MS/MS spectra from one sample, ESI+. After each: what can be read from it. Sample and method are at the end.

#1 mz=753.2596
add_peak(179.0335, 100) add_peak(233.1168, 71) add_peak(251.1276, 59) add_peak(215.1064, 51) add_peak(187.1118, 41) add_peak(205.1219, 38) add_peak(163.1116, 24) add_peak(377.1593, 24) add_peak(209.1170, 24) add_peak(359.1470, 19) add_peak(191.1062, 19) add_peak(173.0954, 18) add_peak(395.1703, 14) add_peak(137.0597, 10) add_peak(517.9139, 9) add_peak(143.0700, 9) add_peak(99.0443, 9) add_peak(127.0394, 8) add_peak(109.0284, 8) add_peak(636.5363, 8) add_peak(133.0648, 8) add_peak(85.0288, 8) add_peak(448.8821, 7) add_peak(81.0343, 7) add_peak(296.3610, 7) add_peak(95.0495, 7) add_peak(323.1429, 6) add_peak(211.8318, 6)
Ion formula probably C35H45O18+. (p = 0.54). RT = 5.4 min.
Peaks:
  81.0343 C5H5O+
  85.0288 C4H5O2+
  95.0495 C6H7O+
  99.0443 C5H7O2+
  109.0284 C6H5O2+
  127.0394 C6H7O3+
  133.0648 C9H9O+
  137.0597 C8H9O2+
  143.0700 C7H11O3+
  163.1116 C11H15O+
  173.0954 C12H13O+
  179.0335 C9H7O4+
  187.1118 C13H15O+
  191.1062 C12H15O2+
  205.1219 C13H17O2+
  209.1170 C12H17O3+
  215.1064 C14H15O2+
  233.1168 C14H17O3+
  251.1276 C14H19O4+
  323.1429 C24H19O+
  377.1593 C20H25O7+
  395.1703 C20H27O8+

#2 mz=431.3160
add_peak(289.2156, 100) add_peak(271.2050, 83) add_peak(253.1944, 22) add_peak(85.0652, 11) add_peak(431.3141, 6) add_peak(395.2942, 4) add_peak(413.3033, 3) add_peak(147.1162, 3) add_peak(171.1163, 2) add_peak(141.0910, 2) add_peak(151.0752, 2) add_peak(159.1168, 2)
Composition C27H43O4+; not identified further. (p = 1.00). RT = 5.8 min.
Peaks:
  85.0652 C5H9O+
  253.1944 C19H25+ (loss of C8H18O4)
  271.2050 C19H27O+ (loss of C8H16O3)
  289.2156 C19H29O2+ (loss of C8H14O2)
  431.3141 C27H43O4+ (precursor)

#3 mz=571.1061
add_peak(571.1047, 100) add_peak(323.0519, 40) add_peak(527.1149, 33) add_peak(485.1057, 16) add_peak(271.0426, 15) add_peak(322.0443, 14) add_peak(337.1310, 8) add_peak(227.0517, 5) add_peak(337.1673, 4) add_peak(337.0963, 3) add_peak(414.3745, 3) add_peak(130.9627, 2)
Ion C25H24NaO14+, likely [M+Na]+ of C25H24O14; structure open. (p = 0.95). RT = 5.8 min.
Peaks:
  227.0517 C8H12NaO6+
  271.0426 C9H12NaO8+
  322.0443 C16H11NaO6+•
  323.0519 C16H12NaO6+
  485.1057 C22H22NaO11+ (loss of C3H2O3)
  527.1149 C24H24NaO12+ (loss of CO2)
  571.1047 C25H24NaO14+ (precursor)

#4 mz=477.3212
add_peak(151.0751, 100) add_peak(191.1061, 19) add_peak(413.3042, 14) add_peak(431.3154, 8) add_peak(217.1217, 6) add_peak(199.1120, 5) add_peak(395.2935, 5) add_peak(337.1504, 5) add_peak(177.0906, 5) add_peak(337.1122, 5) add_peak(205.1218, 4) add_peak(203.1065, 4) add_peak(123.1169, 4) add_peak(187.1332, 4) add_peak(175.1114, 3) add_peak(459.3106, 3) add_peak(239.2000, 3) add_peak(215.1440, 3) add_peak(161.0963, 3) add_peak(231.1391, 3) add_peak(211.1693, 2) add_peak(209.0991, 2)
Composition C28H45O6+; not identified further. (p = 0.96). RT = 5.9 min.
Peaks:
  123.1169 C9H15+
  151.0751 C9H11O2+
  177.0906 C11H13O2+
  187.1332 C10H19O3+
  191.1061 C12H15O2+
  199.1120 C14H15O+
  203.1065 C13H15O2+
  205.1218 C13H17O2+
  217.1217 C14H17O2+
  395.2935 C27H39O2+ (loss of CH6O4)
  413.3042 C27H41O3+ (loss of CH2O2 + H2O)
  431.3154 C27H43O4+ (loss of CH2O2)

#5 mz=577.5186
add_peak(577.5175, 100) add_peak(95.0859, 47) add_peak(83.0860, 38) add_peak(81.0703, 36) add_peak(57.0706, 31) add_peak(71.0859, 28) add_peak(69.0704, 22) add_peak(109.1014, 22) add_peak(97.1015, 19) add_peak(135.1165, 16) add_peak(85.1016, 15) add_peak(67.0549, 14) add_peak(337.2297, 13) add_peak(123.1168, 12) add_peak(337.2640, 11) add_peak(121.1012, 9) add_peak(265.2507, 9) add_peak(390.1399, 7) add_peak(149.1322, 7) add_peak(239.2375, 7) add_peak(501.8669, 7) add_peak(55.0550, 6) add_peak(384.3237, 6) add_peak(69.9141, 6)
Composition C37H69O4+; not identified further. (p = 1.00). RT = 7.3 min.
Peaks:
  55.0550 C4H7+
  57.0706 C4H9+
  67.0549 C5H7+
  69.0704 C5H9+
  71.0859 C5H11+
  81.0703 C6H9+
  83.0860 C6H11+
  85.1016 C6H13+
  95.0859 C7H11+
  97.1015 C7H13+
  109.1014 C8H13+
  121.1012 C9H13+
  123.1168 C9H15+
  135.1165 C10H15+
  149.1322 C11H17+
  239.2375 C16H31O+
  577.5175 C37H69O4+ (precursor)

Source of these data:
Species: Thunbergia mysorensis
Mass spectrometer: Orbitrap Fusion
Setting: botanical garden, adult live plants
Material: stem
Dataset: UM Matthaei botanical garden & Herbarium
